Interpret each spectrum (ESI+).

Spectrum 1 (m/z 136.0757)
strong (>30%): 91.0542 [C7H7+ (CH3NO lost)] 118.0651 [C8H8N+ (H2O lost)] 136.0757 [C8H10NO+ (precursor)]
medium (5-30%): 56.9652 90.9477 94.0651 [C6H8N+ (C2H2O lost)]
weak (<5%): 55.9348 72.9374 93.0693 107.9505 108.0443 108.0811 [C7H10N+ (CO lost)] 108.9587 125.9614
Interpretation: The ion is C8H10NO+. Confidence 1.00. RT = 0.6 min

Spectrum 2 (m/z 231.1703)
strong (>30%): 84.0809 [C5H10N+] 86.0965 [C5H12N+] 129.1021 [C6H13N2O+]
medium (5-30%): 72.0807 [C4H10N+] 84.9597 85.0650 [C5H9O+] 130.0863 [C6H12NO2+] 147.1124 168.1381 [C10H18NO+ (CH5NO2 lost)] 192.9117 210.9203 231.1702 [C11H23N2O3+ (precursor)]
weak (<5%): 69.0702 [C5H9+] 120.1168
Interpretation: Likely formula C11H22N2O3 ([M+H]+, ion C11H23N2O3+). Confidence 0.99. RT = 0.6 min

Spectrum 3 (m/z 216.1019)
strong (>30%): 121.0648 [C8H9O+ (C5H5NO lost)]
medium (5-30%): 93.0700 [C7H9+] 96.0443 [C5H6NO+] 157.0264 198.1124 216.1019 [C13H14NO2+ (precursor)]
weak (<5%): 76.0758 138.0912 148.0396
Interpretation: Likely formula C13H13NO2 ([M+H]+, ion C13H14NO2+). Confidence 0.80. RT = 0.6 min

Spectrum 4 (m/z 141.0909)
strong (>30%): 97.0648 [C6H9O+ (C2H4O lost)] 113.9638
medium (5-30%): 67.0546 [C5H7+ (C3H6O2 lost)] 71.0495 [C4H7O+ (C4H6O lost)] 72.9375 81.0701 [C6H9+ (C2H4O2 lost)] 90.9476 95.0490 [C6H7O+ (C2H6O lost)] 95.0856 [C7H11+ (CH2O2 lost)] 99.0439 [C5H7O2+ (C3H6 lost)] 116.9661 117.9660 131.9742 141.0906 [C8H13O2+ (precursor)]
Interpretation: The ion is C8H13O2+. Confidence 0.99. RT = 0.7 min

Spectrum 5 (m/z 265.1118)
strong (>30%): 122.0712 [C6H8N3+]
medium (5-30%): 144.0479 [C6H10NOS+] 265.1124 [C12H17N4OS+ (precursor)]
weak (<5%): 81.0449
Interpretation: The ion is C12H17N4OS+. Class: Diazines. Confidence 1.00. RT = 0.7 min

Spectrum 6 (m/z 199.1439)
strong (>30%): 181.1339 [C10H17N2O+ (H2O lost)] 199.1440 [C10H19N2O2+ (precursor)]
medium (5-30%): 81.0448 [C4H5N2+] 83.0605 [C4H7N2+] 95.0492 [C6H7O+] 99.0440 [C5H7O2+] 109.0648 [C7H9O+ (C3H10N2O lost)] 111.0554 [C5H7N2O+ (C5H12O lost)] 111.0804 [C7H11O+ (C3H8N2O lost)] 128.1071 [C7H14NO+ (C3H5NO lost)] 135.0804 [C9H11O+ (CH8N2O lost)] 139.0749 [C8H11O2+ (C2H8N2 lost)] 163.1226 [C10H15N2+ (2 H2O lost)] 181.0854
Interpretation: The ion is C10H19N2O2+. Confidence 0.99. RT = 0.7 min

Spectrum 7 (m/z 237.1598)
strong (>30%): 237.1596 [C13H21N2O2+ (precursor)]
medium (5-30%): 72.0811 [C4H10N+] 101.0597 [C5H9O2+] 107.0493 [C7H7O+] 137.1078 [C8H13N2+] 157.1012 [C12H13+ (CH8N2O2 lost)] 220.1330 [C13H18NO2+ (NH3 lost)]
weak (<5%): 88.0130
Interpretation: Best ion formula, uncertain: C13H21N2O2+. Confidence 0.90. RT = 0.7 min.
Possible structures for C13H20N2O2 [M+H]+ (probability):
  N-(4-aminobutyl)-3-(4-hydroxyphenyl)propanimidic acid, NCCCCNC(=O)CCc1ccc(O)cc1 (43%)
  NCCCCCNC(=O)Cc1ccc(O)cc1 (in silico) (5%)
  NCCCCNC(=O)CCc1cccc(O)c1 (in silico) (3%)
  not listed (49%)

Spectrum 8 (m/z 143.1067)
strong (>30%): 71.0495 [C4H7O+ (C4H8O lost)] 85.0650 [C5H9O+ (C3H6O lost)] 107.0857 [C8H11+ (2 H2O lost)] 120.0235 125.0961 [C8H13O+ (H2O lost)]
medium (5-30%): 55.0548 [C4H7+ (C4H8O2 lost)] 57.0704 [C4H9+ (C4H6O2 lost)] 73.0651 [C4H9O+ (C4H6O lost)] 83.0492 [C5H7O+ (C3H8O lost)] 83.0856 [C6H11+ (C2H4O2 lost)] 84.9598 97.0077 97.1013 [C7H13+ (CH2O2 lost)] 143.1068 [C8H15O2+ (precursor)]
Interpretation: Likely formula C8H14O2 ([M+H]+, ion C8H15O2+). Confidence 0.87. RT = 0.8 min

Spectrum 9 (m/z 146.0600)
strong (>30%): 118.0652 [C8H8N+ (CO lost)] 146.0601 [C9H8NO+ (precursor)]
medium (5-30%): 86.0967 91.0541 [C7H7+ (C2HNO lost)] 119.0493 [C8H7O+ (HCN lost)] 122.0192 123.0228 124.0149 128.0490 [C9H6N+ (H2O lost)]
weak (<5%): 55.9349 67.0464 80.9547 117.9116 136.9514
Interpretation: The ion is C9H8NO+. Class: Indoles and derivatives. Confidence 1.00. RT = 0.9 min

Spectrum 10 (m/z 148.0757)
strong (>30%): 148.0757 [C9H10NO+ (precursor)]
medium (5-30%): 105.0336 [C7H5O+ (C2H5N lost)] 120.0808 [C8H10N+ (CO lost)] 130.0652 [C9H8N+ (H2O lost)] 133.0522 [C8H7NO+•]
weak (<5%): 79.0543 95.0493 [C6H7O+ (C3H3N lost)] 97.0076 103.0542 [C8H7+ (CH3NO lost)] 120.0526 125.9612 130.0086 130.0287 130.9669
Interpretation: Likely formula C9H9NO ([M+H]+, ion C9H10NO+). Class: Indoles and derivatives. Confidence 0.92. RT = 1.0 min.
Possible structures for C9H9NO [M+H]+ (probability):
  3-methyl-1H-indol-2-ol, Cc1c(O)[nH]c2ccccc12 (20%)
  not listed (80%)

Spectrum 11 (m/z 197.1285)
strong (>30%): 179.1181 [C10H15N2O+ (H2O lost)] 197.1288 [C10H17N2O2+ (precursor)]
medium (5-30%): 112.0758 [C6H10NO+ (C4H7NO lost)] 137.0603 [C8H9O2+ (C2H8N2 lost)] 151.0391 151.1230 [C9H15N2+ (CH2O2 lost)]
weak (<5%): 119.9996 131.0532
Interpretation: Likely formula C10H16N2O2 ([M+H]+, ion C10H17N2O2+). Confidence 0.97. RT = 1.0 min.
Possible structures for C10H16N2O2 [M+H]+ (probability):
  7-(1H-imidazol-5-yl)heptanoic acid, O=C(O)CCCCCCc1cnc[nH]1 (34%)
  7-(1H-imidazol-2-yl)heptanoic acid, O=C(O)CCCCCCc1ncc[nH]1 (4%)
  not listed (62%)

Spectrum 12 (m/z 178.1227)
strong (>30%): 178.1224 [C11H16NO+ (precursor)]
medium (5-30%): 58.0656 [C3H8N+] 91.0543 [C7H7+ (C4H9NO lost)] 119.0490 [C8H7O+ (C3H9N lost)] 136.0758 [C8H10NO+ (C3H6 lost)]
weak (<5%): 88.0213 118.0652 [C8H8N+ (C3H8O lost)] 161.0595
Interpretation: The ion is C11H16NO+. Confidence 1.00. RT = 1.0 min.
Possible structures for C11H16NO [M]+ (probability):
  (3-formylphenyl)methyl-trimethylazanium, C[N+](C)(C)Cc1cccc(C=O)c1 (34%)
  (2-formylphenyl)methyl-trimethylazanium, C[N+](C)(C)Cc1ccccc1C=O (27%)
  trimethyl(phenacyl)azanium, C[N+](C)(C)CC(=O)c1ccccc1 (16%)
  (4-formylphenyl)methyl-trimethylazanium, C[N+](C)(C)Cc1ccc(C=O)cc1 (4%)
  not listed (19%)

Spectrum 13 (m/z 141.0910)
strong (>30%): 97.0648 [C6H9O+ (C2H4O lost)]
medium (5-30%): 55.0183 [C3H3O+ (C5H10O lost)] 72.9374 90.9476 95.0854 [C7H11+ (CH2O2 lost)] 113.9637 116.9663 117.9660 131.9743 141.0906 [C8H13O2+ (precursor)]
weak (<5%): 56.9427 81.0701 [C6H9+ (C2H4O2 lost)] 95.0491 [C6H7O+ (C2H6O lost)] 123.0435
Interpretation: The ion is C8H13O2+. Confidence 1.00. RT = 1.0 min.
Possible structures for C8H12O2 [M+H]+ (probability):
  ethenyl hex-2-enoate, C=COC(=O)C=CCCC (23%)
  6-ethenoxyhex-1-en-3-one, C=COCCCC(=O)C=C (7%)
  CCCC=CC(=O)CC=O (in silico) (5%)
  5-oxooct-6-enal, CC=CC(=O)CCCC=O (4%)
  ethenyl 4-methylpent-2-enoate, C=COC(=O)C=CC(C)C (4%)
  not listed (57%)

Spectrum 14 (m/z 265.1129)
strong (>30%): 122.0713 [C6H8N3+]
medium (5-30%): 69.0703 [C5H9+] 81.0446 [C4H5N2+] 81.0701 [C6H9+] 96.9940 109.1002 [C8H13+] 135.1157 144.0475 [C6H10NOS+] 154.1836 168.9028
Interpretation: The ion is C12H17N4OS+. Confidence 1.00. RT = 1.1 min

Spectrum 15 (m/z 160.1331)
strong (>30%): 113.9638 114.1278 [C7H16N+ (CH2O2 lost)] 130.1226 [C7H16NO+ (CH2O lost)] 142.1226 [C8H16NO+ (H2O lost)] 144.0808 160.1331 [C8H18NO2+ (precursor)]
medium (5-30%): 56.0500 [C3H6N+] 60.0447 [C2H6NO+] 71.0858 [C5H11+ (C3H7NO2 lost)] 72.0813 [C4H10N+ (C4H8O2 lost)] 86.0601 [C4H8NO+ (C4H10O lost)] 99.0804 [C6H11O+ (C2H7NO lost)] 100.1121 [C6H14N+ (C2H4O2 lost)] 131.9740
Interpretation: The ion is C8H18NO2+. Confidence 1.00. RT = 1.2 min

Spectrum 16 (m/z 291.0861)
strong (>30%): 123.0439 [C7H7O2+] 139.0389 [C7H7O3+]
medium (5-30%): 147.0440 [C9H7O2+] 165.0547 [C9H9O3+] 207.0648 [C11H11O4+ (C4H4O2 lost)] 291.0858 [C15H15O6+ (precursor)]
weak (<5%): 151.0387 [C8H7O3+] 161.0598 [C10H9O2+] 163.0394 [C9H7O3+] 169.0499 [C8H9O4+] 179.0700 [C10H11O3+] 189.0543 [C11H9O3+] 259.1156
Interpretation: Putatively epicatechin (C15H14O6, [M+H]+): Oc1cc(O)c2c(c1)OC(c1ccc(O)c(O)c1)C(O)C2 Ambiguous: 3`,4,4`,5,7-Pentahydroxyflavan (Oc1cc(O)c2c(c1)OC(c1ccc(O)c(O)c1)CC2O) fits too. Belongs to Flavonoids. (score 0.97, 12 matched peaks). RT = 1.2 min

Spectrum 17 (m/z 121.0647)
strong (>30%): 93.0699 [C7H9+ (CO lost)] 103.0541 [C8H7+ (H2O lost)] 121.0647 [C8H9O+ (precursor)]
medium (5-30%): 79.0543 [C6H7+ (C2H2O lost)] 91.0542 [C7H7+ (CH2O lost)] 95.0492 [C6H7O+ (C2H2 lost)] 105.0699
weak (<5%): 53.0391 [C4H5+ (C4H4O lost)] 65.0391 84.9598 97.0076 102.9703 105.0448 116.9661
Interpretation: The ion is C8H9O+. Class: Benzene and substituted derivatives. Confidence 1.00. RT = 1.2 min

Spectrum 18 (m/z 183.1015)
strong (>30%): 99.0441 [C5H7O2+ (C5H8O lost)] 183.1013 [C10H15O3+ (precursor)]
medium (5-30%): 71.0494 [C4H7O+] 95.0492 [C6H7O+ (C4H8O2 lost)] 95.0857 [C7H11+ (C3H4O3 lost)] 123.0438 [C7H7O2+ (C3H8O lost)] 123.0804 [C8H11O+ (C2H4O2 lost)] 125.0595 [C7H9O2+ (C3H6O lost)] 127.0753 [C7H11O2+ (C3H4O lost)] 133.0285 137.0961 [C9H13O+ (CH2O2 lost)] 141.0908 [C8H13O2+ (C2H2O lost)] 155.1067 [C9H15O2+ (CO lost)] 165.0906 [C10H13O2+ (H2O lost)]
Interpretation: Likely formula C10H14O3 ([M+H]+, ion C10H15O3+). Confidence 0.82. RT = 1.2 min

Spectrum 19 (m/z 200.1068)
strong (>30%): 200.1069 [C13H14NO+ (precursor)]
medium (5-30%): 94.0651 [C6H8N+] 107.0491 [C7H7O+ (C6H7N lost)]
weak (<5%): 66.9237 93.0573 [C6H7N+•] 95.0740 100.0757 [C5H10NO+] 106.0650 [C7H8N+ (C6H6O lost)] 106.1358 154.0868 163.0396 182.0961 [C13H12N+ (H2O lost)]
Interpretation: Likely formula C13H13NO ([M+H]+, ion C13H14NO+). Confidence 0.98. RT = 1.3 min

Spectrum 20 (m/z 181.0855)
strong (>30%): 121.0649 [C8H9O+ (C2H4O2 lost)] 181.0856 [C10H13O3+ (precursor)]
medium (5-30%): 91.0542 [C7H7+ (C3H6O3 lost)] 93.0700 [C7H9+ (C3H4O3 lost)] 95.0492 [C6H7O+ (C4H6O2 lost)] 99.0440 [C5H7O2+ (C5H6O lost)] 103.0540 [C8H7+ (C2H6O3 lost)] 107.0854 [C8H11+ (C2H2O3 lost)] 135.0804 [C9H11O+ (CH2O2 lost)] 139.0753 [C8H11O2+ (C2H2O lost)] 149.0597 [C9H9O2+ (CH4O lost)] 163.0753 [C10H11O2+ (H2O lost)] 166.0626 [C9H10O3+•] 171.0649
Interpretation: The ion is C10H13O3+. Confidence 1.00. RT = 1.3 min

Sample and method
Source given for the study: environmental samples
MS platform: Q Exactive
Method: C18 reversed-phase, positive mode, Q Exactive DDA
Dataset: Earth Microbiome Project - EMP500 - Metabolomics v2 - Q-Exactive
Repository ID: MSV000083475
